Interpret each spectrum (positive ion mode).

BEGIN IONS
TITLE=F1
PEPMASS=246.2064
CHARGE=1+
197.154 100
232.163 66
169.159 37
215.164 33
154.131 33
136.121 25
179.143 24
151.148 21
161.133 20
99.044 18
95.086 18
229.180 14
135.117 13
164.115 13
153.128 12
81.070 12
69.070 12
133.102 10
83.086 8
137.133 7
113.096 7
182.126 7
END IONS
Ion C13H28NO3+, likely [M+NH4]+ of C13H24O3; structure open. Eluted at 1267 s.
Assigned peaks: 69.070: C5H9+; 81.070: C6H9+; 83.086: C6H11+; 95.086: C7H11+; 99.044: C5H7O2+; 113.096: C7H13O+; 133.102: C10H13+; 135.117: C10H15+; 137.133: C10H17+; 151.148: C11H19+ (loss of C2H9NO3); 153.128: C10H17O+ (loss of C3H11NO2); 161.133: C12H17+ (loss of CH11NO3); 169.159: C11H21O+ (loss of C2H7NO2); 179.143: C12H19O+ (loss of CH9NO2); 197.154: C12H21O2+ (loss of CH7NO); 215.164: C12H23O3+ (loss of CH5N); 229.180: C13H25O3+ (loss of NH3)

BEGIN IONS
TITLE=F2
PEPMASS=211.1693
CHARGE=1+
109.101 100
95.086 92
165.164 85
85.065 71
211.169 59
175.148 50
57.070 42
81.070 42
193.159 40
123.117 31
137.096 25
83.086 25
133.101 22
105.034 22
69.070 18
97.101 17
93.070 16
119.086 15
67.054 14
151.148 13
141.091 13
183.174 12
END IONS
Ion formula C13H23O2+; adduct and structure open. Eluted at 1269 s.
Assigned peaks: 57.070: C4H9+; 67.054: C5H7+; 69.070: C5H9+; 81.070: C6H9+; 83.086: C6H11+; 85.065: C5H9O+; 93.070: C7H9+; 95.086: C7H11+; 97.101: C7H13+; 109.101: C8H13+; 123.117: C9H15+ (loss of C4H8O2); 133.101: C10H13+ (loss of C3H10O2); 137.096: C9H13O+ (loss of C4H10O); 141.091: C8H13O2+ (loss of C5H10); 151.148: C11H19+ (loss of C2H4O2); 165.164: C12H21+ (loss of CH2O2); 175.148: C13H19+ (loss of 2 H2O); 183.174: C12H23O+ (loss of CO); 193.159: C13H21O+ (loss of H2O); 211.169: precursor

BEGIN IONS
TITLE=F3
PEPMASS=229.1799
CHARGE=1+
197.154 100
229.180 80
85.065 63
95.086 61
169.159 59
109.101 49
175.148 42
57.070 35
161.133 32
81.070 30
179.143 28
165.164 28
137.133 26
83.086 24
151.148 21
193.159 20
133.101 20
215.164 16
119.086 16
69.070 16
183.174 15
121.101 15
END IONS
Ion formula C13H25O3+; adduct and structure open. Eluted at 1269 s.
Assigned peaks: 57.070: C4H9+; 69.070: C5H9+; 81.070: C6H9+; 83.086: C6H11+; 85.065: C5H9O+; 95.086: C7H11+; 109.101: C8H13+; 119.086: C9H11+; 121.101: C9H13+; 133.101: C10H13+ (loss of C3H12O3); 137.133: C10H17+ (loss of C3H8O3); 151.148: C11H19+ (loss of C2H6O3); 161.133: C12H17+ (loss of CH8O3); 165.164: C12H21+ (loss of CH2O2 + H2O); 169.159: C11H21O+ (loss of C2H4O2); 175.148: C13H19+ (loss of 3 H2O); 179.143: C12H19O+ (loss of CH6O2); 183.174: C12H23O+ (loss of CH2O2); 193.159: C13H21O+ (loss of 2 H2O); 197.154: C12H21O2+ (loss of CH4O); 215.164: C12H23O3+ (loss of CH2); 229.180: precursor

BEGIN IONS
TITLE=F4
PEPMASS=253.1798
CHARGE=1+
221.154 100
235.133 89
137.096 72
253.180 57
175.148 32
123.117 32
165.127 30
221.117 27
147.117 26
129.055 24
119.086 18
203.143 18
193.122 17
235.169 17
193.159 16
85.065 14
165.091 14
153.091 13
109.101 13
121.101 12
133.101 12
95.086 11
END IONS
Ion formula C15H25O3+; adduct and structure open. Eluted at 1270 s.
Assigned peaks: 85.065: C5H9O+; 95.086: C7H11+; 109.101: C8H13+; 119.086: C9H11+; 121.101: C9H13+; 123.117: C9H15+; 129.055: C6H9O3+; 133.101: C10H13+; 137.096: C9H13O+; 147.117: C11H15+; 153.091: C9H13O2+; 165.091: C10H13O2+ (loss of C5H12O); 165.127: C11H17O+ (loss of C4H8O2); 175.148: C13H19+ (loss of C2H6O3); 193.122: C12H17O2+ (loss of C3H8O); 193.159: C13H21O+ (loss of C2H4O2); 203.143: C14H19O+ (loss of CH6O2); 221.154: C14H21O2+ (loss of CH4O); 235.169: C15H23O2+ (loss of H2O); 253.180: precursor

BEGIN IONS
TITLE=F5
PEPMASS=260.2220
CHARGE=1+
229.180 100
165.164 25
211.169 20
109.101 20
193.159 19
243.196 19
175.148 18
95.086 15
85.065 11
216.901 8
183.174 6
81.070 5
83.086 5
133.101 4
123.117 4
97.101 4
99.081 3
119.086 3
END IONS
Ion formula C14H30NO3+; adduct and structure open. Eluted at 1271 s.
Assigned peaks: 81.070: C6H9+; 83.086: C6H11+; 85.065: C5H9O+; 95.086: C7H11+; 109.101: C8H13+; 133.101: C10H13+; 165.164: C12H21+ (loss of C2H9NO3); 175.148: C13H19+ (loss of CH11NO3); 183.174: C12H23O+ (loss of C2H7NO2); 193.159: C13H21O+ (loss of CH9NO2); 211.169: C13H23O2+ (loss of CH7NO); 229.180: C13H25O3+ (loss of CH5N); 243.196: C14H27O3+ (loss of NH3)

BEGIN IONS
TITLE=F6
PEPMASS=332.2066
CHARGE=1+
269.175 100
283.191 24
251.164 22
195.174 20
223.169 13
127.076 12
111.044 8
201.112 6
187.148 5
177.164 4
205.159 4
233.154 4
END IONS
Ion formula C16H30NO6+; adduct and structure open. Eluted at 1271 s.
Assigned peaks: 111.044: C6H7O2+; 127.076: C7H11O2+; 177.164: C13H21+; 187.148: C14H19+; 195.174: C13H23O+; 201.112: C10H17O4+; 223.169: C14H23O2+; 251.164: C15H23O3+ (loss of CH7NO3); 269.175: C15H25O4+ (loss of CH5NO2)

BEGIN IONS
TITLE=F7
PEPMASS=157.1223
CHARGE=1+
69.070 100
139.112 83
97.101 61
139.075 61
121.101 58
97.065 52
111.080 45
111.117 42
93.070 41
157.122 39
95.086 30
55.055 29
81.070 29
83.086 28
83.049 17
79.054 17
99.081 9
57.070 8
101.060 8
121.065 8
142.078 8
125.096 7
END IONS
Ion C9H17O2+, likely [M+H]+ of C9H16O2; structure open. Eluted at 1272 s.
Assigned peaks: 55.055: C4H7+; 57.070: C4H9+; 69.070: C5H9+ (loss of C4H8O2); 79.054: C6H7+ (loss of C3H10O2); 81.070: C6H9+ (loss of C3H8O2); 83.049: C5H7O+ (loss of C4H10O); 83.086: C6H11+ (loss of C3H6O2); 93.070: C7H9+ (loss of C2H8O2); 95.086: C7H11+ (loss of C2H6O2); 97.065: C6H9O+ (loss of C3H8O); 97.101: C7H13+ (loss of C2H4O2); 99.081: C6H11O+ (loss of C3H6O); 101.060: C5H9O2+ (loss of C4H8); 111.080: C7H11O+ (loss of C2H6O); 111.117: C8H15+ (loss of CH2O2); 121.101: C9H13+ (loss of 2 H2O); 125.096: C8H13O+ (loss of CH4O); 139.112: C9H15O+ (loss of H2O); 157.122: precursor
Ranked candidates for C9H16O2 [M+H]+: Hept-trans-2-en-1-yl acetate, CCCCC=CCOC(C)=O: 3%; hex-2-en-1-yl propanoate, CCCC=CCOC(=O)CC: 3%; Delta-nonalactone, CCCCC1CCCC(=O)O1: 3%; Allyl hexanoate, C=CCOC(=O)CCCCC: 3%; not listed: 88%

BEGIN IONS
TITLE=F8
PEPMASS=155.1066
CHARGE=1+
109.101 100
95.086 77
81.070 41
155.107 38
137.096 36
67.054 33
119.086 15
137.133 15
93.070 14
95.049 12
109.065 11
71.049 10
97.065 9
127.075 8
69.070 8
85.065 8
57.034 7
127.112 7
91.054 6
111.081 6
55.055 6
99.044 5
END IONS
Ion C9H15O2+, likely [M+H]+ of C9H14O2; structure open. Eluted at 1273 s.
Assigned peaks: 55.055: C4H7+; 57.034: C3H5O+ (loss of C6H10O); 67.054: C5H7+ (loss of C4H8O2); 69.070: C5H9+ (loss of C4H6O2); 71.049: C4H7O+ (loss of C5H8O); 81.070: C6H9+ (loss of C3H6O2); 85.065: C5H9O+ (loss of C4H6O); 91.054: C7H7+ (loss of C2H8O2); 93.070: C7H9+ (loss of C2H6O2); 95.049: C6H7O+ (loss of C3H8O); 95.086: C7H11+ (loss of C2H4O2); 97.065: C6H9O+ (loss of C3H6O); 99.044: C5H7O2+ (loss of C4H8); 109.065: C7H9O+ (loss of C2H6O); 109.101: C8H13+ (loss of CH2O2); 111.081: C7H11O+ (loss of C2H4O); 119.086: C9H11+ (loss of 2 H2O); 127.075: C7H11O2+ (loss of C2H4); 127.112: C8H15O+ (loss of CO); 137.096: C9H13O+ (loss of H2O); 155.107: precursor
Ranked candidates for C9H14O2 [M+H]+: 5-pent-1-enyloxolan-2-one, CCCC=CC1CCC(=O)O1: 18%; not listed: 82%

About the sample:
Source given for the study: environmental samples
Method: laboratory 24
Extract: PPL solid-phase extraction
Material: algae extract 5% in marine DOM
Dataset: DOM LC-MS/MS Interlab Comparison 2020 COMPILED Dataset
